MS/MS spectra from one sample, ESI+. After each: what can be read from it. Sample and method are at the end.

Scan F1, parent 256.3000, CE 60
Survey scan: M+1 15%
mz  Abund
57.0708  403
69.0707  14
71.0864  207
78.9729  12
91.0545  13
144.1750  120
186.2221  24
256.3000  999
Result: Ion formula C17H38N+; adduct and structure open. Confidence 1.00. Eluted at 4.9 min.
Peak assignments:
  m/z 256.3000 C17H38N+ (precursor)
  m/z 186.2221 C12H28N+ (loss of C5H10)
  m/z 144.1750 C9H22N+
  m/z 71.0864 C5H11+
  m/z 57.0708 C4H9+

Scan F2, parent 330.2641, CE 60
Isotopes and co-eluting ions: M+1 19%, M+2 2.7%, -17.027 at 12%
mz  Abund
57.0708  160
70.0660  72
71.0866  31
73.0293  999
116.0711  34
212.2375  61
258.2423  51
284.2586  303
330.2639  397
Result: Ion formula C18H36NO4+; adduct and structure open. Confidence 0.99. Eluted at 5.0 min.
Peak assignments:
  m/z 330.2639 C18H36NO4+ (precursor)
  m/z 212.2375 C14H30N+
  m/z 73.0293 C3H5O2+
  m/z 70.0660 C4H8N+
  m/z 57.0708 C4H9+

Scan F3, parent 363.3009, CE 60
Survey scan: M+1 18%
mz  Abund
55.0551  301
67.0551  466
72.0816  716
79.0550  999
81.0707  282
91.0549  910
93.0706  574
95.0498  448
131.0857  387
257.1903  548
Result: Ion C22H39N2O2+; neutral C22H38N2O2, RDBE 5; structure open. Eluted at 5.0 min.
Peak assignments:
  m/z 131.0857 C10H11+
  m/z 95.0498 C6H7O+
  m/z 93.0706 C7H9+
  m/z 91.0549 C7H7+
  m/z 81.0707 C6H9+
  m/z 79.0550 C6H7+
  m/z 72.0816 C4H10N+
  m/z 67.0551 C5H7+
  m/z 55.0551 C4H7+

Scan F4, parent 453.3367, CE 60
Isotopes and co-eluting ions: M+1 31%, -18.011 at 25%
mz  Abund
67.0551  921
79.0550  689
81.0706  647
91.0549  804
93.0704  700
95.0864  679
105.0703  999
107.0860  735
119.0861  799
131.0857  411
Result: Ion formula C30H45O3+; adduct and structure open. Confidence 1.00. Eluted at 5.0 min.
Peak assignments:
  m/z 131.0857 C10H11+
  m/z 119.0861 C9H11+
  m/z 107.0860 C8H11+
  m/z 105.0703 C8H9+
  m/z 95.0864 C7H11+
  m/z 93.0704 C7H9+
  m/z 91.0549 C7H7+
  m/z 81.0706 C6H9+
  m/z 79.0550 C6H7+
  m/z 67.0551 C5H7+

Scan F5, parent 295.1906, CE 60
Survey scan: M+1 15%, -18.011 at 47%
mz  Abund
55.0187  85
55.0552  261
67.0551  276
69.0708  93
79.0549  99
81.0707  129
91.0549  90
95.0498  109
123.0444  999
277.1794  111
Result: C17H27O4+; most likely C17H26O4 as [M+H]+. No structure assigned. Confidence 0.95. Eluted at 5.0 min.
Candidates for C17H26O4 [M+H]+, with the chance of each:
  O=C(O)CCCCCCCCCCc1cc(O)cc(O)c1 (in silico) 12%
  11-(3,4-dihydroxyphenyl)undecanoic acid, O=C(O)CCCCCCCCCCc1ccc(O)c(O)c1 4%
  1-(3,5-dihydroxyphenyl)nonan-2-yl acetate, CCCCCCCC(Cc1cc(O)cc(O)c1)OC(C)=O 3%
  something else 81%
Peak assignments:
  m/z 123.0444 C7H7O2+
  m/z 95.0498 C6H7O+
  m/z 91.0549 C7H7+
  m/z 81.0707 C6H9+
  m/z 79.0549 C6H7+
  m/z 69.0708 C5H9+
  m/z 67.0551 C5H7+
  m/z 55.0552 C4H7+
  m/z 55.0187 C3H3O+

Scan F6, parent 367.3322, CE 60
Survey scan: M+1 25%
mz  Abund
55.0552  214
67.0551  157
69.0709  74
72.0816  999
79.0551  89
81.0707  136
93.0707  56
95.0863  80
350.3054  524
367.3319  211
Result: C22H43N2O2+; most likely C22H42N2O2 as [M+H]+. No structure assigned. Confidence 0.93. Eluted at 5.1 min.
Peak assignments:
  m/z 367.3319 C22H43N2O2+ (precursor)
  m/z 95.0863 C7H11+
  m/z 93.0707 C7H9+
  m/z 81.0707 C6H9+
  m/z 79.0551 C6H7+
  m/z 72.0816 C4H10N+
  m/z 69.0709 C5H9+
  m/z 67.0551 C5H7+
  m/z 55.0552 C4H7+

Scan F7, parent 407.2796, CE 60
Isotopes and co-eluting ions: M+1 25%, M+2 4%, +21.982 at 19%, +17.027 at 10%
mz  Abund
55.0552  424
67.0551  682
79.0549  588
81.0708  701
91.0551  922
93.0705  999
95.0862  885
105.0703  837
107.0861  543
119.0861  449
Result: Ion formula C24H39O5+; adduct and structure open. Confidence 1.00. Eluted at 5.1 min.
Peak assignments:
  m/z 119.0861 C9H11+
  m/z 107.0861 C8H11+
  m/z 105.0703 C8H9+
  m/z 95.0862 C7H11+
  m/z 93.0705 C7H9+
  m/z 91.0551 C7H7+
  m/z 81.0708 C6H9+
  m/z 79.0549 C6H7+
  m/z 67.0551 C5H7+
  m/z 55.0552 C4H7+

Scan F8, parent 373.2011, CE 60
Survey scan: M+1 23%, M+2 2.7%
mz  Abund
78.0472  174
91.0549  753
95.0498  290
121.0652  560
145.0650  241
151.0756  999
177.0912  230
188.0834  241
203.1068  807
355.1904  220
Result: Ion formula C22H29O5+; adduct and structure open. Confidence 0.98. Eluted at 5.2 min.
Peak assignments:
  m/z 203.1068 C13H15O2+
  m/z 188.0834 C12H12O2+•
  m/z 177.0912 C11H13O2+
  m/z 151.0756 C9H11O2+
  m/z 145.0650 C10H9O+
  m/z 121.0652 C8H9O+
  m/z 95.0498 C6H7O+
  m/z 91.0549 C7H7+
  m/z 78.0472 C6H6+•

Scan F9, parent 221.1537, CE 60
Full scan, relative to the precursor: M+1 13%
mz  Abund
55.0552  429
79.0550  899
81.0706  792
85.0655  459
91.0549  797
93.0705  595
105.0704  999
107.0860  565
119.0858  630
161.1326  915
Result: Ion formula C14H21O2+; adduct and structure open. Confidence 1.00. Eluted at 5.2 min.
Peak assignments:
  m/z 161.1326 C12H17+ (loss of C2H4O2)
  m/z 119.0858 C9H11+
  m/z 107.0860 C8H11+
  m/z 105.0704 C8H9+
  m/z 93.0705 C7H9+
  m/z 91.0549 C7H7+
  m/z 85.0655 C5H9O+
  m/z 81.0706 C6H9+
  m/z 79.0550 C6H7+
  m/z 55.0552 C4H7+

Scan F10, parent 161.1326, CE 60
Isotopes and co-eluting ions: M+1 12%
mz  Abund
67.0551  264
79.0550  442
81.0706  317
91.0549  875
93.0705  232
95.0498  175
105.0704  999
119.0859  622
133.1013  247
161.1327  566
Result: Ion formula C12H17+; adduct and structure open. Confidence 1.00. May be an in-source fragment of F9. Eluted at 5.2 min.
Peak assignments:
  m/z 161.1327 C12H17+ (precursor)
  m/z 133.1013 C10H13+ (loss of C2H4)
  m/z 119.0859 C9H11+ (loss of C3H6)
  m/z 105.0704 C8H9+ (loss of C4H8)
  m/z 93.0705 C7H9+ (loss of C5H8)
  m/z 91.0549 C7H7+ (loss of C5H10)
  m/z 81.0706 C6H9+ (loss of C6H8)
  m/z 79.0550 C6H7+ (loss of C6H10)
  m/z 67.0551 C5H7+ (loss of C7H10)

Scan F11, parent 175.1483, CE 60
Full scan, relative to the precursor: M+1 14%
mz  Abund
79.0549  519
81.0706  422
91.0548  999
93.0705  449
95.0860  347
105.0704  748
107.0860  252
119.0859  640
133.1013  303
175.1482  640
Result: Ion formula C13H19+; adduct and structure open. Confidence 1.00. Eluted at 5.3 min.
Peak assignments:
  m/z 175.1482 C13H19+ (precursor)
  m/z 133.1013 C10H13+ (loss of C3H6)
  m/z 119.0859 C9H11+ (loss of C4H8)
  m/z 107.0860 C8H11+ (loss of C5H8)
  m/z 105.0704 C8H9+ (loss of C5H10)
  m/z 95.0860 C7H11+ (loss of C6H8)
  m/z 93.0705 C7H9+ (loss of C6H10)
  m/z 91.0548 C7H7+ (loss of C6H12)
  m/z 81.0706 C6H9+ (loss of C7H10)
  m/z 79.0549 C6H7+ (loss of C7H12)

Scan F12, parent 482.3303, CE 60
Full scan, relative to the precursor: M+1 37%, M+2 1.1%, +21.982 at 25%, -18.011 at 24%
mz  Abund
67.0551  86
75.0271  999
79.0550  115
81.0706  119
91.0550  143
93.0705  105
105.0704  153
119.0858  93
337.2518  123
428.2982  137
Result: Ion formula C27H48NO4S+; adduct and structure open. Likely class: Steroids and steroid derivatives. Confidence 0.98. Eluted at 5.3 min.
Peak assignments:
  m/z 119.0858 C9H11+
  m/z 105.0704 C8H9+
  m/z 93.0705 C7H9+
  m/z 91.0550 C7H7+
  m/z 81.0706 C6H9+
  m/z 79.0550 C6H7+
  m/z 75.0271 C3H7S+
  m/z 67.0551 C5H7+

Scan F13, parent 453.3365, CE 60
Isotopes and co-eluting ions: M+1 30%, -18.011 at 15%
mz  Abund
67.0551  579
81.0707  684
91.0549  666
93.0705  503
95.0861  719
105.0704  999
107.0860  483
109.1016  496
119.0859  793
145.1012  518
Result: Ion formula C30H45O3+; adduct and structure open. Confidence 1.00. Eluted at 5.4 min.
Peak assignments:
  m/z 145.1012 C11H13+
  m/z 119.0859 C9H11+
  m/z 109.1016 C8H13+
  m/z 107.0860 C8H11+
  m/z 105.0704 C8H9+
  m/z 95.0861 C7H11+
  m/z 93.0705 C7H9+
  m/z 91.0549 C7H7+
  m/z 81.0707 C6H9+
  m/z 67.0551 C5H7+

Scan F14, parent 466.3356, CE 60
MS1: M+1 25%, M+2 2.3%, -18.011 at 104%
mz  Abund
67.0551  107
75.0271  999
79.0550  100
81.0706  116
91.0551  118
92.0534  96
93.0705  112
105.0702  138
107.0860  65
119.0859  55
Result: Ion formula C27H48NO3S+; adduct and structure open. Confidence 0.97. Eluted at 5.5 min.
Peak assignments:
  m/z 119.0859 C9H11+
  m/z 107.0860 C8H11+
  m/z 105.0702 C8H9+
  m/z 93.0705 C7H9+
  m/z 92.0534 C3H10NS+
  m/z 91.0551 C7H7+
  m/z 81.0706 C6H9+
  m/z 79.0550 C6H7+
  m/z 75.0271 C3H7S+
  m/z 67.0551 C5H7+

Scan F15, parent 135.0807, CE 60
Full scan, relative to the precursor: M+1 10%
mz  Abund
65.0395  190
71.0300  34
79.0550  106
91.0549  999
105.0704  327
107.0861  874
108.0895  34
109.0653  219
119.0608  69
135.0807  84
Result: C9H11O+; most likely C9H10O as [M+H]+. No structure assigned. Likely class: Benzene and substituted derivatives. Confidence 0.97. Eluted at 5.5 min.
Candidates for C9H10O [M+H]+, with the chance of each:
  3,4-Dimethylbenzaldehyde, Cc1ccc(C=O)cc1C 10%
  2,4-Dimethylbenzaldehyde, Cc1ccc(C=O)c(C)c1 10%
  something else 80%
Peak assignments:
  m/z 135.0807 C9H11O+ (precursor)
  m/z 109.0653 C7H9O+ (loss of C2H2)
  m/z 107.0861 C8H11+ (loss of CO)
  m/z 105.0704 C8H9+ (loss of CH2O)
  m/z 91.0549 C7H7+ (loss of C2H4O)
  m/z 79.0550 C6H7+ (loss of C3H4O)
  m/z 65.0395 C5H5+ (loss of C4H6O)

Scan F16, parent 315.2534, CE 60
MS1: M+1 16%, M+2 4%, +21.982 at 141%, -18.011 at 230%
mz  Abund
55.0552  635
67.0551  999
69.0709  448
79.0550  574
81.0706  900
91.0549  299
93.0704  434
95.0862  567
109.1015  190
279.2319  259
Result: C18H35O4+; most likely C18H34O4 as [M+H]+. No structure assigned. Likely class: Fatty Acyls. Confidence 0.90. Eluted at 5.6 min.
Peak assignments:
  m/z 109.1015 C8H13+
  m/z 95.0862 C7H11+
  m/z 93.0704 C7H9+
  m/z 91.0549 C7H7+
  m/z 81.0706 C6H9+
  m/z 79.0550 C6H7+
  m/z 69.0709 C5H9+
  m/z 67.0551 C5H7+
  m/z 55.0552 C4H7+

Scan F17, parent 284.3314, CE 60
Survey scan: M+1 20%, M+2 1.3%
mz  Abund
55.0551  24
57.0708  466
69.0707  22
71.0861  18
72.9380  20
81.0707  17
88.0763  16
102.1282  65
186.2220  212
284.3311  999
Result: Ion formula C19H42N+; adduct and structure open. Confidence 1.00. Eluted at 5.6 min.
Peak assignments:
  m/z 284.3311 C19H42N+ (precursor)
  m/z 186.2220 C12H28N+ (loss of C7H14)
  m/z 102.1282 C6H16N+
  m/z 69.0707 C5H9+
  m/z 57.0708 C4H9+
  m/z 55.0551 C4H7+

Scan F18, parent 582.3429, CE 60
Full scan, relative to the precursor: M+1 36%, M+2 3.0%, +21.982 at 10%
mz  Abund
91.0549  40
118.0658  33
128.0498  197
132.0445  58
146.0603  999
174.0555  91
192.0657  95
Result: Ion formula C34H48NO7+; adduct and structure open. Likely class: Steroids and steroid derivatives. Confidence 0.98. Eluted at 5.7 min.
Peak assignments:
  m/z 192.0657 C10H10NO3+
  m/z 174.0555 C10H8NO2+
  m/z 146.0603 C9H8NO+
  m/z 132.0445 C8H6NO+
  m/z 128.0498 C9H6N+

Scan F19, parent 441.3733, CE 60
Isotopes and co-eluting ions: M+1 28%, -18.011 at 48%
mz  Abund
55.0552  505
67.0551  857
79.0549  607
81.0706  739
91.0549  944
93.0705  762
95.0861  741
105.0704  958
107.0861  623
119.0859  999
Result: C30H49O2+; most likely C30H48O2 as [M+H]+. No structure assigned. Confidence 0.81. Eluted at 5.7 min.
Candidates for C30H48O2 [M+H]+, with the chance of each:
  Soyaspongenol C, CC1(C)C=CC2(C)CCC3(C)C(=CCC4C5(C)CCC(O)C(C)(CO)C5CCC43C)C2C1 8%
  betulone, C=C(C)C1CCC2(CO)CCC3(C)C(CCC4C5(C)CCC(=O)C(C)(C)C5CCC43C)C12 8%
  allobetulone, CC1(C)CCC23CCC4(C)C(CCC5C6(C)CCC(=O)C(C)(C)C6CCC54C)C2C1OC3 6%
  something else 78%
Peak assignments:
  m/z 119.0859 C9H11+
  m/z 107.0861 C8H11+
  m/z 105.0704 C8H9+
  m/z 95.0861 C7H11+
  m/z 93.0705 C7H9+
  m/z 91.0549 C7H7+
  m/z 81.0706 C6H9+
  m/z 79.0549 C6H7+
  m/z 67.0551 C5H7+
  m/z 55.0552 C4H7+

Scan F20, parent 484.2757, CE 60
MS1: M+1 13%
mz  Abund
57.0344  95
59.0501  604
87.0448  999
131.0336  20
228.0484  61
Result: No confident match or formula. Eluted at 5.8 min.

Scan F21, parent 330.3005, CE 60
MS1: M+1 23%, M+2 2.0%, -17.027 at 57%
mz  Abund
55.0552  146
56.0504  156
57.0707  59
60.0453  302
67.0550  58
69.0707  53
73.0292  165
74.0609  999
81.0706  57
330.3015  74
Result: Ion formula C19H40NO3+; adduct and structure open. Confidence 1.00. Eluted at 5.8 min.
Peak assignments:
  m/z 330.3015 C19H40NO3+ (precursor)
  m/z 81.0706 C6H9+
  m/z 74.0609 C3H8NO+
  m/z 73.0292 C3H5O2+
  m/z 69.0707 C5H9+
  m/z 67.0550 C5H7+
  m/z 60.0453 C2H6NO+
  m/z 57.0707 C4H9+
  m/z 56.0504 C3H6N+
  m/z 55.0552 C4H7+

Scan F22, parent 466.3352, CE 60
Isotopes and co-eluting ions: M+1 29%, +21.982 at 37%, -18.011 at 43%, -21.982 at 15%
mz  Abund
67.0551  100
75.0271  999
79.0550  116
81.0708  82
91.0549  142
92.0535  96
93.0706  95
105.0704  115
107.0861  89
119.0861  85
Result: Ion formula C27H48NO3S+; adduct and structure open. Confidence 0.97. Eluted at 5.8 min.
Peak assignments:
  m/z 119.0861 C9H11+
  m/z 107.0861 C8H11+
  m/z 105.0704 C8H9+
  m/z 93.0706 C7H9+
  m/z 92.0535 C3H10NS+
  m/z 91.0549 C7H7+
  m/z 81.0708 C6H9+
  m/z 79.0550 C6H7+
  m/z 75.0271 C3H7S+
  m/z 67.0551 C5H7+

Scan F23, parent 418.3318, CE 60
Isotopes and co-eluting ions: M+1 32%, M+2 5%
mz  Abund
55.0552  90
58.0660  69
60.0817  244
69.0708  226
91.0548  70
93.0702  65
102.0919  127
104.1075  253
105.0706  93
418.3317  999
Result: Ion formula C26H44NO3+; adduct and structure open. Confidence 0.97. Eluted at 5.9 min.
Peak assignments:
  m/z 418.3317 C26H44NO3+ (precursor)
  m/z 105.0706 C8H9+
  m/z 104.1075 C5H14NO+
  m/z 102.0919 C5H12NO+
  m/z 93.0702 C7H9+
  m/z 91.0548 C7H7+
  m/z 69.0708 C5H9+
  m/z 60.0817 C3H10N+
  m/z 58.0660 C3H8N+
  m/z 55.0552 C4H7+

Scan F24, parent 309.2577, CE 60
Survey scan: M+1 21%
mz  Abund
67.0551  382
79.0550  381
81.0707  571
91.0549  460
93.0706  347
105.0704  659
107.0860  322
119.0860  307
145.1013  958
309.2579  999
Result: Ion formula C23H33+; adduct and structure open. Another ion of the same compound would help confirm this. Confidence 0.94. Eluted at 6.0 min.
Peak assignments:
  m/z 309.2579 C23H33+ (precursor)
  m/z 145.1013 C11H13+
  m/z 119.0860 C9H11+
  m/z 107.0860 C8H11+
  m/z 105.0704 C8H9+
  m/z 93.0706 C7H9+
  m/z 91.0549 C7H7+
  m/z 81.0707 C6H9+
  m/z 79.0550 C6H7+
  m/z 67.0551 C5H7+

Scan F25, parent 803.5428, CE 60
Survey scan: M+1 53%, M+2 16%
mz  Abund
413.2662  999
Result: Unassigned. Eluted at 6.0 min.

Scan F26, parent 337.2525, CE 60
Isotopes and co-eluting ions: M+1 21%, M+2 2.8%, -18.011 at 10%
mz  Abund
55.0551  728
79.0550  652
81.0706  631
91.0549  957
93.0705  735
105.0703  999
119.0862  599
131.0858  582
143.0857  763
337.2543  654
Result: Ion formula C24H33O+; adduct and structure open. Confidence 0.99. Eluted at 6.0 min.
Peak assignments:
  m/z 337.2543 C24H33O+ (precursor)
  m/z 143.0857 C11H11+
  m/z 131.0858 C10H11+
  m/z 119.0862 C9H11+
  m/z 105.0703 C8H9+
  m/z 93.0705 C7H9+
  m/z 91.0549 C7H7+
  m/z 81.0706 C6H9+
  m/z 79.0550 C6H7+
  m/z 55.0551 C4H7+

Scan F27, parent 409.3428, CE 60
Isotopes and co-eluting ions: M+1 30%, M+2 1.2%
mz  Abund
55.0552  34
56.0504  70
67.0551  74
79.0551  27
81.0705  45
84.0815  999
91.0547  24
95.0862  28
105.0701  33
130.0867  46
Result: C24H45N2O3+; most likely C24H44N2O3 as [M+H]+. No structure assigned. Confidence 0.99. Eluted at 6.0 min.
Peak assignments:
  m/z 130.0867 C6H12NO2+
  m/z 84.0815 C5H10N+
  m/z 81.0705 C6H9+
  m/z 67.0551 C5H7+
  m/z 56.0504 C3H6N+

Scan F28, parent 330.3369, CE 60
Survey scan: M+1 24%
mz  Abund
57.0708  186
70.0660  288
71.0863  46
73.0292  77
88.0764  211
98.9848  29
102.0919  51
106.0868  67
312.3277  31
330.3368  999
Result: Ion formula C20H44NO2+; adduct and structure open. Confidence 1.00. Eluted at 6.1 min.
Peak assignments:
  m/z 330.3368 C20H44NO2+ (precursor)
  m/z 312.3277 C20H42NO+ (loss of H2O)
  m/z 73.0292 C3H5O2+
  m/z 71.0863 C5H11+
  m/z 57.0708 C4H9+

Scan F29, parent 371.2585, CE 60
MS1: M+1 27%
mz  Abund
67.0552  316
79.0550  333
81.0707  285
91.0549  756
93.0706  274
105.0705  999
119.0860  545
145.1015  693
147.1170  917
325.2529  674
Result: Ion formula C24H35O3+; adduct and structure open. Confidence 1.00. Eluted at 6.1 min.
Peak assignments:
  m/z 147.1170 C11H15+
  m/z 145.1015 C11H13+
  m/z 119.0860 C9H11+
  m/z 105.0705 C8H9+
  m/z 93.0706 C7H9+
  m/z 91.0549 C7H7+
  m/z 81.0707 C6H9+
  m/z 79.0550 C6H7+
  m/z 67.0552 C5H7+

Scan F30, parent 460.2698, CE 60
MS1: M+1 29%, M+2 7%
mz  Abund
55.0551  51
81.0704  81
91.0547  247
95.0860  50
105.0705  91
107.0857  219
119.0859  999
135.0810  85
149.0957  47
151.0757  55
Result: Level 4: C26H38NO6+. Eluted at 6.2 min.
Peak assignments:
  m/z 151.0757 C9H11O2+
  m/z 135.0810 C9H11O+
  m/z 119.0859 C9H11+
  m/z 107.0857 C8H11+
  m/z 105.0705 C8H9+
  m/z 95.0860 C7H11+
  m/z 91.0547 C7H7+
  m/z 81.0704 C6H9+
  m/z 55.0551 C4H7+

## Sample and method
Species: Rattus norvegicus
Acquired on: Thermo Q Exactive Orbitrap
Material: feces
Health: CCl4-induced liver fibrosis
Time: 2 weeks
Treatment: normal saline (CCl4 model control)
Run details: sample source: normal saline; concentration: 0.90%
Study: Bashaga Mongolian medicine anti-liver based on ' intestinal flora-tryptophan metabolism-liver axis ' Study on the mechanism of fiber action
